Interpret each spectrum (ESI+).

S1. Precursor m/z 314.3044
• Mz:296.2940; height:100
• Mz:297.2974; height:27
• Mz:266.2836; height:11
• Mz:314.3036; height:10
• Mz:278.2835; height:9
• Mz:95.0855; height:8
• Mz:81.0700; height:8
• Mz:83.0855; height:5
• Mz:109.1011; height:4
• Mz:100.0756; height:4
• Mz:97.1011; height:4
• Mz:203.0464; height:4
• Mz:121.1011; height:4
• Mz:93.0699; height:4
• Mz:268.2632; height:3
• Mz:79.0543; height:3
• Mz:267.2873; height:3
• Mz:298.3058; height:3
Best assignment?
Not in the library, but it fragments like SPB 18:0;O offset by +27.9949 = +CO. (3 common, 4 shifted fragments) That gives C19H39NO2 ([M+H]+). Treat the relationship as a lead only. RT 365 s.
Peak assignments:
314.3036: C19H40NO2+ precursor
296.2940: C19H38NO+
97.1011: C7H13+
83.0855: C6H11+

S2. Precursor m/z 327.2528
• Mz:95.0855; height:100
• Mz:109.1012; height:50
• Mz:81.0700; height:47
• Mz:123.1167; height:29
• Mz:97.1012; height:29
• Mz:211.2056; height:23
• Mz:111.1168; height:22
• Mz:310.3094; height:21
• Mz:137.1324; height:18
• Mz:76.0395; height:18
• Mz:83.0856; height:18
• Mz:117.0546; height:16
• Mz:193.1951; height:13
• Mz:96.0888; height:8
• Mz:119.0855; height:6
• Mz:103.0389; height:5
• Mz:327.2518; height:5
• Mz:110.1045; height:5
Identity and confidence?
The ion is C19H35O4+. Estimated probability 1.00. RT 369 s.
Peak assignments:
327.2518: C19H35O4+ precursor
211.2056: C14H27O+
193.1951: C14H25+
137.1324: C10H17+
119.0855: C9H11+
117.0546: C5H9O3+
111.1168: C8H15+
109.1012: C8H13+
103.0389: C4H7O3+
97.1012: C7H13+
95.0855: C7H11+
83.0856: C6H11+
81.0700: C6H9+

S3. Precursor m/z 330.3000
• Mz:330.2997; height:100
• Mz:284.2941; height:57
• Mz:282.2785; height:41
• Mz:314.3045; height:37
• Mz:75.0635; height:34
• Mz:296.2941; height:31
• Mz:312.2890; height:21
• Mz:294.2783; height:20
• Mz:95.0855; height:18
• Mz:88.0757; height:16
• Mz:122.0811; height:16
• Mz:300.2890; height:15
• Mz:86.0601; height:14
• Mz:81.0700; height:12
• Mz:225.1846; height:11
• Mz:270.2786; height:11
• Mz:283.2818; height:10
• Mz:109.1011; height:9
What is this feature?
Ion formula probably C19H40NO3+. Estimated probability 0.74. RT 355 s.
Peak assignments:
330.2997: C19H40NO3+ precursor
312.2890: C19H38NO2+
300.2890: C18H38NO2+
294.2783: C19H36NO+
284.2941: C18H38NO+
282.2785: C18H36NO+
270.2786: C17H36NO+
122.0811: C4H12NO3+
109.1011: C8H13+
95.0855: C7H11+
88.0757: C4H10NO+
86.0601: C4H8NO+
81.0700: C6H9+

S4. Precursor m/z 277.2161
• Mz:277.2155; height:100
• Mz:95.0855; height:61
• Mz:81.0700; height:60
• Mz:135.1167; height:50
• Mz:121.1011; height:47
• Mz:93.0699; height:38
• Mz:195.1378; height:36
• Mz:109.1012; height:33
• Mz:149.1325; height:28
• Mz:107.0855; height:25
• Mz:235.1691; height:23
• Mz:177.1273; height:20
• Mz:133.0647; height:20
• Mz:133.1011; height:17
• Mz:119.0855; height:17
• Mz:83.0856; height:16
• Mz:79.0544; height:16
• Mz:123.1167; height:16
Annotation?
The ion is C18H29O2+. Estimated probability 1.00. RT 355 s.
Peak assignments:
277.2155: C18H29O2+ precursor
235.1691: C15H23O2+
195.1378: C12H19O2+
177.1273: C12H17O+
149.1325: C11H17+
133.1011: C10H13+
133.0647: C9H9O+
119.0855: C9H11+
109.1012: C8H13+
107.0855: C8H11+
95.0855: C7H11+
93.0699: C7H9+
83.0856: C6H11+
81.0700: C6H9+
79.0544: C6H7+

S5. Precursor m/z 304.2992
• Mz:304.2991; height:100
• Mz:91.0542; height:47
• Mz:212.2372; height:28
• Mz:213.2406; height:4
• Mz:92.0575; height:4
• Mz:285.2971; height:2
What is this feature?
Benzododecinium, CCCCCCCCCCCC[N+](C)(C)Cc1ccccc1 or a close isomer (C21H38N, [M]+). Class: Benzene and substituted derivatives. Estimated probability 0.95. RT 371 s.
Chance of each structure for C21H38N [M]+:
Benzododecinium, CCCCCCCCCCCC[N+](C)(C)Cc1ccccc1 (0.95)
something else (0.05)
Peak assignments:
304.2991: C21H38N+ precursor
212.2372: C14H30N+
91.0542: C7H7+

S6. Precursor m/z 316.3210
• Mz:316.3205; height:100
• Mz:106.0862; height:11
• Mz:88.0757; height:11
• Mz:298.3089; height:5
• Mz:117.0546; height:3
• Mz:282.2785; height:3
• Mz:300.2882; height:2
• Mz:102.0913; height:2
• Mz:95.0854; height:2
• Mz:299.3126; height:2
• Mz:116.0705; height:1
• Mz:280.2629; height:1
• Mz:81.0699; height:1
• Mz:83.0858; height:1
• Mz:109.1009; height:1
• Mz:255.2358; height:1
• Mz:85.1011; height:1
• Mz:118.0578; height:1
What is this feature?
The ion is C19H42NO2+. Class: Fatty Acyls. Estimated probability 1.00. RT 356 s.
Peak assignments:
316.3205: C19H42NO2+ precursor
300.2882: C18H38NO2+
298.3089: C19H40NO+
282.2785: C18H36NO+
109.1009: C8H13+
95.0854: C7H11+
85.1011: C6H13+
83.0858: C6H11+
81.0699: C6H9+

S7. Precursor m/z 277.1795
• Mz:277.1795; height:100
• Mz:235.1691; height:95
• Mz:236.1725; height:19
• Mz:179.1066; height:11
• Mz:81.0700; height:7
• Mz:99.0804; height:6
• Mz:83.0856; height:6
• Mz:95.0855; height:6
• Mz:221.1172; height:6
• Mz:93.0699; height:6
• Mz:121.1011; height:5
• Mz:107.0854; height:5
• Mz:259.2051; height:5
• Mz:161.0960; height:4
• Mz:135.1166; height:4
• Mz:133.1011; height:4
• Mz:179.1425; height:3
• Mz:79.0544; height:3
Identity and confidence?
The ion is C17H25O3+. Estimated probability 1.00. RT 365 s.
Chance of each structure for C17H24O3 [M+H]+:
CC(=O)OC=C1C=C(C(C)(C)C)C(=O)C(C(C)(C)C)=C1 (0.25)
(3,6-ditert-butyl-2-formylphenyl) acetate, CC(=O)Oc1c(C(C)(C)C)ccc(C(C)(C)C)c1C=O (0.03)
something else (0.72)
Peak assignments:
277.1795: C17H25O3+ precursor
235.1691: C15H23O2+
221.1172: C13H17O3+
179.1066: C11H15O2+
161.0960: C11H13O+
133.1011: C10H13+
107.0854: C8H11+
99.0804: C6H11O+
95.0855: C7H11+
93.0699: C7H9+
83.0856: C6H11+
81.0700: C6H9+

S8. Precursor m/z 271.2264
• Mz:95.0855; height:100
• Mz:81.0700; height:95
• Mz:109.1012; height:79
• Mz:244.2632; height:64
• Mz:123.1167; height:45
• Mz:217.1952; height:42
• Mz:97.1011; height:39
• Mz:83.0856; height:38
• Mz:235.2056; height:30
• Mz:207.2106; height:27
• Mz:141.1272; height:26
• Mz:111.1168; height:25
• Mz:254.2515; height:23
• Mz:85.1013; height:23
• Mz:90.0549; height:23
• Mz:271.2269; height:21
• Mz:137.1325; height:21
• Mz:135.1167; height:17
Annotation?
Likely formula C16H30O3 ([M+H]+, ion C16H31O3+). Estimated probability 0.91. RT 370 s.
Peak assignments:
271.2269: C16H31O3+ precursor
235.2056: C16H27O+
217.1952: C16H25+
207.2106: C15H27+
141.1272: C9H17O+
137.1325: C10H17+
111.1168: C8H15+
109.1012: C8H13+
97.1011: C7H13+
95.0855: C7H11+
85.1013: C6H13+
83.0856: C6H11+
81.0700: C6H9+

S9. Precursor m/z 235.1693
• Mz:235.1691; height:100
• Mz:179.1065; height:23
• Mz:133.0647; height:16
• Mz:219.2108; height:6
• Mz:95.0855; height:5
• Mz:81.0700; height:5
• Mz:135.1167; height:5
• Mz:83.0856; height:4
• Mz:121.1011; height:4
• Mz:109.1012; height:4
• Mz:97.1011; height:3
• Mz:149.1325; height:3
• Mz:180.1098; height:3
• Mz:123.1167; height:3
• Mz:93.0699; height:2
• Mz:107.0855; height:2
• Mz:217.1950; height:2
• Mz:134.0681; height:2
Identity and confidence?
Likely formula C15H22O2 ([M+H]+, ion C15H23O2+). Estimated probability 1.00. RT 362 s.
Chance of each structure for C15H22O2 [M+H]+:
3,5-Ditert-butyl-4-hydroxybenzaldehyde, CC(C)(C)c1cc(C=O)cc(C(C)(C)C)c1O (0.19)
3,5-Di-tert-butylsalicylaldehyde, CC(C)(C)c1cc(C=O)c(O)c(C(C)(C)C)c1 (0.06)
Valerenic acid, CC(=CC1CCC(C)C2CCC(C)=C12)C(=O)O (0.04)
something else (0.71)
Peak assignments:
235.1691: C15H23O2+ precursor
179.1065: C11H15O2+
149.1325: C11H17+
133.0647: C9H9O+
109.1012: C8H13+
107.0855: C8H11+
97.1011: C7H13+
95.0855: C7H11+
93.0699: C7H9+
83.0856: C6H11+
81.0700: C6H9+

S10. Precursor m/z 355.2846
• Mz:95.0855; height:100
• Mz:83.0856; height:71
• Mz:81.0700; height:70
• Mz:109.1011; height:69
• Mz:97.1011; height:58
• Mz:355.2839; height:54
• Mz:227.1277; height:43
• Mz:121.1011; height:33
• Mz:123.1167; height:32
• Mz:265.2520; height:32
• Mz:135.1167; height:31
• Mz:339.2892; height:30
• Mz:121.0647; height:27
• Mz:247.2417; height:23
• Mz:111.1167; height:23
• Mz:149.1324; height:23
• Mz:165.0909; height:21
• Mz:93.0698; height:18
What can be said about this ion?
The ion is C21H39O4+. Estimated probability 0.98. RT 364 s.
Peak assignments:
355.2839: C21H39O4+ precursor
265.2520: C18H33O+
247.2417: C18H31+
227.1277: C12H19O4+
165.0909: C10H13O2+
149.1324: C11H17+
121.0647: C8H9O+
111.1167: C8H15+
109.1011: C8H13+
97.1011: C7H13+
95.0855: C7H11+
93.0698: C7H9+
83.0856: C6H11+
81.0700: C6H9+

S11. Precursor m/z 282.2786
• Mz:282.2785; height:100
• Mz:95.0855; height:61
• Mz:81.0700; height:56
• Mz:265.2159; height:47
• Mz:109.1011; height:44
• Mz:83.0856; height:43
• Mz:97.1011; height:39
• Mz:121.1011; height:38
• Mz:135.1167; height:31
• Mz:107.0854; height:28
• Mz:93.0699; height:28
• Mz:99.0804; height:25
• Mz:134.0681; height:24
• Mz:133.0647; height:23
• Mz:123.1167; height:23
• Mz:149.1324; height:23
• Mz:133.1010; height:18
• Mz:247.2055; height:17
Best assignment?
The ion is C18H36NO+. Estimated probability 0.97. RT 362 s.
Peak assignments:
282.2785: C18H36NO+ precursor
149.1324: C11H17+
133.1010: C10H13+
109.1011: C8H13+
107.0854: C8H11+
99.0804: C6H11O+
97.1011: C7H13+
95.0855: C7H11+
93.0699: C7H9+
83.0856: C6H11+
81.0700: C6H9+

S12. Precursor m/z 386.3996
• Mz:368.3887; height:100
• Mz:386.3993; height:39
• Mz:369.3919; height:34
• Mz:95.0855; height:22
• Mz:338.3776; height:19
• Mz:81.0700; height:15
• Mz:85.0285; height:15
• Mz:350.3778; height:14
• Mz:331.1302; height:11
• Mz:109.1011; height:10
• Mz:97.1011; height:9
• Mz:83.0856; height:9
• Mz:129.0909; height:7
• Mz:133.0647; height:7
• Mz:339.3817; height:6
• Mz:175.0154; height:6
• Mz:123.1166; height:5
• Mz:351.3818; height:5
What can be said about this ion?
Likely formula C24H51NO2 ([M+H]+, ion C24H52NO2+). Estimated probability 0.95. RT 366 s.
Peak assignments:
386.3993: C24H52NO2+ precursor
368.3887: C24H50NO+
350.3778: C24H48N+
338.3776: C23H48N+
129.0909: C7H13O2+
109.1011: C8H13+
97.1011: C7H13+
95.0855: C7H11+
83.0856: C6H11+
81.0700: C6H9+

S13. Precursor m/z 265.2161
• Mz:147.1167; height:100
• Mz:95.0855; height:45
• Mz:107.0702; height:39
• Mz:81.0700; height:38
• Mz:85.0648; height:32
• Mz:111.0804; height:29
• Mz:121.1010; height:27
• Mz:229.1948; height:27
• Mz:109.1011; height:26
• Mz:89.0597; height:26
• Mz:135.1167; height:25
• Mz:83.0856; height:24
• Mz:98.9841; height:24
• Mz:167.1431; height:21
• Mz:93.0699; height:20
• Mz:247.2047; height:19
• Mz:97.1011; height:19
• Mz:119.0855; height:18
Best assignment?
The ion is C17H29O2+. Estimated probability 0.99. RT 356 s.
Peak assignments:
247.2047: C17H27O+
229.1948: C17H25+
167.1431: C11H19O+
147.1167: C11H15+
119.0855: C9H11+
111.0804: C7H11O+
109.1011: C8H13+
97.1011: C7H13+
95.0855: C7H11+
93.0699: C7H9+
85.0648: C5H9O+
83.0856: C6H11+
81.0700: C6H9+

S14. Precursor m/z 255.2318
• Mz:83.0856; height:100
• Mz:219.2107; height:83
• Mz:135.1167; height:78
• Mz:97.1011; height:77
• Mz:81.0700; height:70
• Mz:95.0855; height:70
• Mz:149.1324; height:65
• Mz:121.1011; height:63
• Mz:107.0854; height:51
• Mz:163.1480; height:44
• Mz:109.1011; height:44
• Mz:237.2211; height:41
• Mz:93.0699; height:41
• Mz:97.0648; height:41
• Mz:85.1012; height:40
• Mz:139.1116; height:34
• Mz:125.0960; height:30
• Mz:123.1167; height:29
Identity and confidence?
The ion is C16H31O2+. Class: Fatty Acyls. Estimated probability 1.00. RT 365 s.
Peak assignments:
237.2211: C16H29O+
219.2107: C16H27+
139.1116: C9H15O+
125.0960: C8H13O+
109.1011: C8H13+
107.0854: C8H11+
97.1011: C7H13+
97.0648: C6H9O+
95.0855: C7H11+
93.0699: C7H9+
85.1012: C6H13+
83.0856: C6H11+
81.0700: C6H9+

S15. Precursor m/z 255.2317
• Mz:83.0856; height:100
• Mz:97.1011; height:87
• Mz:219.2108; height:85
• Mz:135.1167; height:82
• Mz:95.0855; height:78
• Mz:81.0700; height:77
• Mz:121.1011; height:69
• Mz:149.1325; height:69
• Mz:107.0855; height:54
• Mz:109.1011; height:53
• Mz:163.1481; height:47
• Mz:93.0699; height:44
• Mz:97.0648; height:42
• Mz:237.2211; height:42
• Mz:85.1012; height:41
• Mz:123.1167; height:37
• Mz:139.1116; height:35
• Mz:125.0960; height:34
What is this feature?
The ion is C16H31O2+. Class: Fatty Acyls. Estimated probability 1.00. RT 360 s.
Peak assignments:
237.2211: C16H29O+
219.2108: C16H27+
139.1116: C9H15O+
125.0960: C8H13O+
109.1011: C8H13+
107.0855: C8H11+
97.1011: C7H13+
97.0648: C6H9O+
95.0855: C7H11+
93.0699: C7H9+
85.1012: C6H13+
83.0856: C6H11+
81.0700: C6H9+

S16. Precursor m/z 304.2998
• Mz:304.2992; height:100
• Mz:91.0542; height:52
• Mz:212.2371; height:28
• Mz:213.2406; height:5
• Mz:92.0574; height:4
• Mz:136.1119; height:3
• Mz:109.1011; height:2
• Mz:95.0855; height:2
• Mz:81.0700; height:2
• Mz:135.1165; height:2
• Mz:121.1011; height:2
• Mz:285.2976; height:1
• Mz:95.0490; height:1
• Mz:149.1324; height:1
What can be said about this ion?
Benzododecinium, CCCCCCCCCCCC[N+](C)(C)Cc1ccccc1 or a close isomer (C21H38N, [M]+). Estimated probability 0.94. RT 365 s.
Chance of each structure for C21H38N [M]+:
Benzododecinium, CCCCCCCCCCCC[N+](C)(C)Cc1ccccc1 (0.94)
something else (0.06)
Peak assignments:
304.2992: C21H38N+ precursor
212.2371: C14H30N+
136.1119: C9H14N+
109.1011: C8H13+
95.0855: C7H11+
91.0542: C7H7+

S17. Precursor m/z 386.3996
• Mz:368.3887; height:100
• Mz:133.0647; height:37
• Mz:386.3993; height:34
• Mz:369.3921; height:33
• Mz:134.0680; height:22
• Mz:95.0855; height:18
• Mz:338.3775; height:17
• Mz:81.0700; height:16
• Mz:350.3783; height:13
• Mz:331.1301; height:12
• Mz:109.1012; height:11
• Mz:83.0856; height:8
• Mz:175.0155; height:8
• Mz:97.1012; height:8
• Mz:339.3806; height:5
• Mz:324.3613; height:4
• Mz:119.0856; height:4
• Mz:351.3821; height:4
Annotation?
Likely formula C24H51NO2 ([M+H]+, ion C24H52NO2+). Estimated probability 0.95. RT 360 s.
Peak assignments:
386.3993: C24H52NO2+ precursor
368.3887: C24H50NO+
350.3783: C24H48N+
338.3775: C23H48N+
324.3613: C22H46N+
109.1012: C8H13+
97.1012: C7H13+
95.0855: C7H11+
83.0856: C6H11+
81.0700: C6H9+

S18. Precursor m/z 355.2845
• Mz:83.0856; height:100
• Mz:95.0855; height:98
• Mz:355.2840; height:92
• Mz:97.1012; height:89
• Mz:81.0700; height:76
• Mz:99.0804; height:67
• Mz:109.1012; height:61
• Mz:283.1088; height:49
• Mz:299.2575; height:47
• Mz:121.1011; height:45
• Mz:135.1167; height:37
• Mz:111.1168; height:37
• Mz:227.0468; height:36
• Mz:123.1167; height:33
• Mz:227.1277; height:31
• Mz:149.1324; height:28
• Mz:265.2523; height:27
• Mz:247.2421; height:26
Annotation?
The ion is C21H39O4+. Estimated probability 1.00. RT 370 s.
Peak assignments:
355.2840: C21H39O4+ precursor
299.2575: C18H35O3+
265.2523: C18H33O+
247.2421: C18H31+
227.1277: C12H19O4+
149.1324: C11H17+
111.1168: C8H15+
109.1012: C8H13+
99.0804: C6H11O+
97.1012: C7H13+
95.0855: C7H11+
83.0856: C6H11+
81.0700: C6H9+

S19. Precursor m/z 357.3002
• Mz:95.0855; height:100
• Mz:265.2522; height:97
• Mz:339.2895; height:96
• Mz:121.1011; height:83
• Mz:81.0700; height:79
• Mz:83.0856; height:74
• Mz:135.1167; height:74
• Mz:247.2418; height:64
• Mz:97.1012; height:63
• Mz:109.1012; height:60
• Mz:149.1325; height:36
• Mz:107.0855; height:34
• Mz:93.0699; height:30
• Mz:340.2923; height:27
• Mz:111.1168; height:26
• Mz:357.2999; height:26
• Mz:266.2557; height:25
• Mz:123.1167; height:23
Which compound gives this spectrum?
MG 18:1, C21H40O4, [M+H]+ (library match). RT 362 s.
Peak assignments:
357.2999: C21H41O4+ precursor
339.2895: C21H39O3+
265.2522: C18H33O+
247.2418: C18H31+
149.1325: C11H17+
111.1168: C8H15+
109.1012: C8H13+
107.0855: C8H11+
97.1012: C7H13+
95.0855: C7H11+
93.0699: C7H9+
83.0856: C6H11+
81.0700: C6H9+

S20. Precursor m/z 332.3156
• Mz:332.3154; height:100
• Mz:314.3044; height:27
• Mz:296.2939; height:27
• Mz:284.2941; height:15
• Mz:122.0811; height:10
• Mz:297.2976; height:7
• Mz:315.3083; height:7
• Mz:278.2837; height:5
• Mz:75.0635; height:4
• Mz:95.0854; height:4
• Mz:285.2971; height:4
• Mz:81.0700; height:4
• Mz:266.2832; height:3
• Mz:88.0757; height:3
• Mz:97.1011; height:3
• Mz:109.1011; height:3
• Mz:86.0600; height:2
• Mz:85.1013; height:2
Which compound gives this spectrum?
Ion formula probably C19H42NO3+. Estimated probability 0.60. RT 354 s.
Peak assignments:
332.3154: C19H42NO3+ precursor
314.3044: C19H40NO2+
296.2939: C19H38NO+
284.2941: C18H38NO+
278.2837: C19H36N+
266.2832: C18H36N+
122.0811: C4H12NO3+
109.1011: C8H13+
97.1011: C7H13+
95.0854: C7H11+
88.0757: C4H10NO+
86.0600: C4H8NO+
85.1013: C6H13+
81.0700: C6H9+

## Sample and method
Listed for the study as a whole: Homo sapiens, Propionibacterium acnes
Instrument: Q Exactive
Preparation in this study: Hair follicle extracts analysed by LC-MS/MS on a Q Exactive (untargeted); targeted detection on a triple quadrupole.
Data set: hair follicles propimycin detection
Keywords: skin, hair follicles, antibiotics, propimycin, cyclic peptide
